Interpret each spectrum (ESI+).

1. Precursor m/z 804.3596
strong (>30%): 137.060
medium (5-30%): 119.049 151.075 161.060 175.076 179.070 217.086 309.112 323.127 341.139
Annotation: No annotation. RT = 3.9 min

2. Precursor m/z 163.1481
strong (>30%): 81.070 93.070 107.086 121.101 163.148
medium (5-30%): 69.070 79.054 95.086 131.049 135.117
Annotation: Peaks explained: 107.086 C8H11+, 95.086 C7H11+, 93.070 C7H9+, 81.070 C6H9+, 79.054 C6H7+, 69.070 C5H9+. Composition C12H19+; not identified further. RT = 3.9 min

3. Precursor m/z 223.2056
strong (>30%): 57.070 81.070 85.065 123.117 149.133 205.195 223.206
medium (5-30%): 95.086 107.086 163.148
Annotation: C15H27O+; most likely C15H26O as [M+H]+. No structure assigned. RT = 3.9 min

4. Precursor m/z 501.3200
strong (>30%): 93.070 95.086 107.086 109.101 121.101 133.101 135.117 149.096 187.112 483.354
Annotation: Fragment formulas: 109.101 C8H13+, 107.086 C8H11+. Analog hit: Alisol C monoacetate | CC(=O)OC(CC(C)C1=C2CC(O)C3C4(C)CCC(=O)C(C)(C)C4CCC3(C)C2(C)CC1=O)C1OC1(C)C | [M+H]+ | delta -28.0313 | -C2H4. Formula C30H44O6, [M+H]+. The formula is firmer than the structure. RT = 3.9 min

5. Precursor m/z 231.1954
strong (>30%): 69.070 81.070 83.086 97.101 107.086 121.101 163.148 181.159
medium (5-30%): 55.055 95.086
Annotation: Level 3: related to the [M+H]+ ion of 12-Hydroxy lauric acid, O=C(O)CCCCCCCCCCCO, with +CH2 (+14.0157 Da). Formula C13H26O3, [M+H]+. Most simply one more CH2 (methylated form or homolog), position undetermined. RT = 3.9 min

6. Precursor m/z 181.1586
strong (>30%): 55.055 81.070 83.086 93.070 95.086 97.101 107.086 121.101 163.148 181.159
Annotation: Peaks explained: 163.148 C12H19+, 107.086 C8H11+, 97.101 C7H13+, 95.086 C7H11+, 83.086 C6H11+, 81.070 C6H9+. Composition C12H21O+; not identified further. Possibly an in-source product of scan 5. RT = 3.9 min

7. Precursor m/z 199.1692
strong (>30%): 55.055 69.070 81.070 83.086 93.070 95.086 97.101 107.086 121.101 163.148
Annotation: Main product ions: 163.148 C12H19+, 107.086 C8H11+, 97.101 C7H13+, 83.086 C6H11+, 81.070 C6H9+, 69.070 C5H9+. Composition C12H23O2+; not identified further. RT = 3.9 min.
Candidates, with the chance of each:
5-Dodecanolide, CCCCCCCC1CCCC(=O)O1 as [M+H]+: 30%
3-hydroxylauric acid, CCCCCCCCCC(O)CC(=O)O as [M+H-H2O]+: 3%
other: 67%

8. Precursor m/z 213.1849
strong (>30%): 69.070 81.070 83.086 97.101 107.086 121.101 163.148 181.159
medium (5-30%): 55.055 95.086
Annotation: Peaks explained: 163.148 C12H19+, 107.086 C8H11+, 97.101 C7H13+, 83.086 C6H11+. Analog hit: 12-Hydroxy lauric acid | O=C(O)CCCCCCCCCCCO | [M+H-H2O]+ | delta +14.0157 | +CH2. Ion formula C13H25O2+. Likely change: one more CH2 (methylated form or homolog). RT = 3.9 min

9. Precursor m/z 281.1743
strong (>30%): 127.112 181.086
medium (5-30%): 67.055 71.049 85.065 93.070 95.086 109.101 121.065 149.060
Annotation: C16H25O4+; most likely C16H24O4 as [M+H]+. No structure assigned. RT = 4.0 min

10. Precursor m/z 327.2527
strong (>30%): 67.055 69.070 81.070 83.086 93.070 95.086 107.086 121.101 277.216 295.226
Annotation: Level 3: related to FA 18:2;O, with +CH2O (+30.0106 Da). So [M+H]+ of C19H34O4. The scaffold is a hypothesis. RT = 4.0 min

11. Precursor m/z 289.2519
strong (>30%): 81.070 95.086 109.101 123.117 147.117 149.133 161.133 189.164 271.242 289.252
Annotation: Main product ions: 271.242 C20H31+, 109.101 C8H13+, 95.086 C7H11+. Tentative composition C20H33O+. RT = 4.0 min

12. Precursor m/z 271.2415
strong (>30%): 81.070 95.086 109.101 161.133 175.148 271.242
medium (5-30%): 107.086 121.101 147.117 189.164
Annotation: Main product ions: 109.101 C8H13+, 95.086 C7H11+. Composition C20H31+; not identified further. RT = 4.0 min

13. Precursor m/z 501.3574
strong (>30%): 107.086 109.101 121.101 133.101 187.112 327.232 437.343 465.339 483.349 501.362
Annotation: Unknown. RT = 4.0 min

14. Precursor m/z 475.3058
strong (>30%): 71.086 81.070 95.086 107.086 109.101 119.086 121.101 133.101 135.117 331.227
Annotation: Assigned ions: 331.227 C21H31O3+, 95.086 C7H11+, 71.086 C5H11+. Tentative composition C28H43O6+. RT = 4.0 min.
Candidates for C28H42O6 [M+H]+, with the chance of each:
Ambruticin, CCC1OC(C(C)=CC(C)C=CC2C(C)C2C=CC2OC(CC(=O)O)CC(O)C2O)CC=C1C: 33%
other: 67%

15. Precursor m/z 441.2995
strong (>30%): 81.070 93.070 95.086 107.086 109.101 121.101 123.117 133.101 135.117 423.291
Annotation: Assigned ions: 109.101 C8H13+, 95.086 C7H11+. Composition C28H41O4+; not identified further. RT = 4.0 min

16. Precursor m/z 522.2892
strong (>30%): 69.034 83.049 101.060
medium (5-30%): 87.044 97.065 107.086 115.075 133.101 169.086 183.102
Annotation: Fragments: 83.049 C5H7O+, 69.034 C4H5O+. C24H44NO11+; most likely C24H40O11 as [M+NH4]+. No structure assigned. Likely class: Carboxylic acids and derivatives. RT = 4.0 min

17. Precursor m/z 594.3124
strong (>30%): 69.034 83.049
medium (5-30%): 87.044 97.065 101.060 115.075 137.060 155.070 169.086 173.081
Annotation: Fragment formulas: 83.049 C5H7O+, 69.034 C4H5O+. C27H48NO13+; most likely C27H44O13 as [M+NH4]+. No structure assigned. Likely class: Carboxylic acids and derivatives. RT = 4.0 min

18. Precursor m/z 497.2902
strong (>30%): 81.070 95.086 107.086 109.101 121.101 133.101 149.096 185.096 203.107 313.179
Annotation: Assigned ions: 313.179 C20H25O3+, 203.107 C13H15O2+, 185.096 C13H13O+, 149.096 C10H13O+. Composition C30H41O6+; not identified further. RT = 4.0 min

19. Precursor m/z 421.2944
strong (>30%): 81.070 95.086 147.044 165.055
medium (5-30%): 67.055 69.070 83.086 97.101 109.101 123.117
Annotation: Peaks explained: 147.044 C9H7O2+, 95.086 C7H11+. Composition C25H41O5+; not identified further. RT = 4.0 min

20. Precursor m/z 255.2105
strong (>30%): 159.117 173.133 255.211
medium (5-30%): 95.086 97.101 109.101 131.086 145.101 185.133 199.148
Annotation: Fragments: 199.148 C15H19+, 185.133 C14H17+, 97.101 C7H13+, 95.086 C7H11+. Composition C19H27+; not identified further. Likely class: Steroids and steroid derivatives. Possibly formed in the source. RT = 4.1 min

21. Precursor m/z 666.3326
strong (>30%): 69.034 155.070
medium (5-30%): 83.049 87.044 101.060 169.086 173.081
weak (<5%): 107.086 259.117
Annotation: Assigned ions: 155.070 C8H11O3+, 69.034 C4H5O+. C30H52NO15+; most likely C30H48O15 as [M+NH4]+. No structure assigned. Likely class: Carboxylic acids and derivatives. RT = 4.1 min

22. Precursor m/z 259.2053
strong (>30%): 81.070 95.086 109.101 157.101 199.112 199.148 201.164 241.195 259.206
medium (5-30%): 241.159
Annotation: Fragment formulas: 241.195 C18H25+, 201.164 C15H21+, 199.148 C15H19+, 95.086 C7H11+. Composition C18H27O+; not identified further. RT = 4.1 min

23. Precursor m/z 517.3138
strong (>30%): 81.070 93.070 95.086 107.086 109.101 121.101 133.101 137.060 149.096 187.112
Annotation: Composition C30H45O7+; not identified further. Another ion of the same compound would help confirm this. RT = 4.1 min

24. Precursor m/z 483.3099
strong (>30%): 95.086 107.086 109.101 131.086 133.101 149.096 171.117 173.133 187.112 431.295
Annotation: Tentative composition C30H43O5+. Another ion of the same compound would help confirm this. RT = 4.1 min

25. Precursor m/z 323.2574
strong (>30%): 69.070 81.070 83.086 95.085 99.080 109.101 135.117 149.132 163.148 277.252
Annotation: Peaks explained: 277.252 C19H33O+, 149.132 C11H17+, 69.070 C5H9+. Composition C20H35O3+; not identified further. Likely class: Prenol lipids. RT = 4.1 min

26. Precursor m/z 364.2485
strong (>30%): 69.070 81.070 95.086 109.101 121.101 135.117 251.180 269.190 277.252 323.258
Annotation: Peaks explained: 277.252 C19H33O+, 269.190 C19H25O+, 251.180 C19H23+, 95.086 C7H11+. Composition C21H34NO4+; not identified further. RT = 4.1 min

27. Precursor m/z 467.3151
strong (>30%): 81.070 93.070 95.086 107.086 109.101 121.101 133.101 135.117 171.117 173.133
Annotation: Assigned ions: 171.117 C13H15+, 109.101 C8H13+, 107.086 C8H11+, 95.086 C7H11+, 93.070 C7H9+, 81.070 C6H9+. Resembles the [M+H-H2O]+ spectrum of enoxolone (CC1(C(=O)O)CCC2(C)CCC3(C)C(=CC(=O)C4C5(C)CCC(O)C(C)(C)C5CCC43C)C2C1, m/z 453.3363); the precursor differs by +O -H2. That gives C30H43O4+. Treat the relationship as a lead only. RT = 4.1 min

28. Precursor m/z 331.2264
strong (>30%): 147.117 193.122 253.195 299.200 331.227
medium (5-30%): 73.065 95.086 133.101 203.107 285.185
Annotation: Fragment formulas: 299.200 C20H27O2+, 253.195 C19H25+, 203.107 C13H15O2+, 193.122 C12H17O2+. Composition C21H31O3+; not identified further. RT = 4.2 min

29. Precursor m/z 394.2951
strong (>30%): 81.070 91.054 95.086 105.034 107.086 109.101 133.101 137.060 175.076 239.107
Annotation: Peaks explained: 137.060 C8H9O2+, 109.101 C8H13+, 107.086 C8H11+, 105.034 C7H5O+, 95.086 C7H11+, 91.054 C7H7+. C23H40NO4+; most likely C23H36O4 as [M+NH4]+. No structure assigned. RT = 4.2 min

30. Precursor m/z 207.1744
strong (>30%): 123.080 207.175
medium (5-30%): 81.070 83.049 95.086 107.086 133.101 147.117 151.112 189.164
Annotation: Main product ions: 189.164 C14H21+, 123.080 C8H11O+, 107.086 C8H11+, 83.049 C5H7O+. Composition C14H23O+; not identified further. RT = 4.2 min

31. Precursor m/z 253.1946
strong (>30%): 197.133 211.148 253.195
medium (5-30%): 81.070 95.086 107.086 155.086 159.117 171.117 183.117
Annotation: Peaks explained: 211.148 C16H19+, 197.133 C15H17+, 155.086 C12H11+. Composition C19H25+; not identified further. RT = 4.2 min

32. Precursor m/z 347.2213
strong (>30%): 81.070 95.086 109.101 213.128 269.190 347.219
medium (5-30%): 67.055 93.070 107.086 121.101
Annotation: Fragment formulas: 269.190 C19H25O+, 213.128 C15H17O+, 109.101 C8H13+, 95.086 C7H11+, 81.070 C6H9+, 67.055 C5H7+. C21H31O4+; most likely C21H30O4 as [M+H]+. No structure assigned. Likely class: Prenol lipids. RT = 4.2 min

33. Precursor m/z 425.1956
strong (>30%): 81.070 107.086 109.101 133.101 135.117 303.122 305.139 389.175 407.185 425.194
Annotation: Peaks explained: 407.185 C25H27O5+, 389.175 C25H25O4+, 305.139 C17H21O5+, 303.122 C17H19O5+, 109.101 C8H13+, 107.086 C8H11+. Composition C25H29O6+; not identified further. RT = 4.2 min

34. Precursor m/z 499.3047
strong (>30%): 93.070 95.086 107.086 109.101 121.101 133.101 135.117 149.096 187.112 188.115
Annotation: Fragments: 187.112 C13H15O+, 109.101 C8H13+, 95.086 C7H11+. Composition C30H43O6+; not identified further. Likely class: Prenol lipids. RT = 4.2 min

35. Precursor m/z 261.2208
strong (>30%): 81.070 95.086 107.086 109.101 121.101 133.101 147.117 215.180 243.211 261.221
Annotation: Peaks explained: 243.211 C18H27+, 81.070 C6H9+. Composition C18H29O+; not identified further. Likely class: Fatty Acyls. RT = 4.3 min

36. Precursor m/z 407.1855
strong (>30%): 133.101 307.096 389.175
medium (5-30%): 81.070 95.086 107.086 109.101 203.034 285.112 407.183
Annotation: Assigned ions: 389.175 C25H25O4+, 307.096 C19H15O4+. Composition C25H27O5+; not identified further. Possibly an in-source product of scan 33. RT = 4.3 min

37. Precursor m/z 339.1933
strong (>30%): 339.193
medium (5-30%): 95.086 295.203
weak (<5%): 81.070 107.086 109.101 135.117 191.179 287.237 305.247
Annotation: Fragments: 295.203 C19H28NaO+, 95.086 C7H11+. C20H28NaO3+; most likely C20H28O3 as [M+Na]+. No structure assigned. RT = 4.3 min

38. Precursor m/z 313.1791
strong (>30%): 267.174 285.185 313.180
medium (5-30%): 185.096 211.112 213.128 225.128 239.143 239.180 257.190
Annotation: Assigned ions: 285.185 C19H25O2+, 267.174 C19H23O+, 185.096 C13H13O+. Composition C20H25O3+; not identified further. RT = 4.3 min

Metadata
Source given for the study: environmental samples
MS platform: Q Exactive
Preparation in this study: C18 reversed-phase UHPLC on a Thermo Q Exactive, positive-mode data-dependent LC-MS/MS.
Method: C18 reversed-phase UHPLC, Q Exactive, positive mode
Data set: EMP 500 Metabolomics
Tags: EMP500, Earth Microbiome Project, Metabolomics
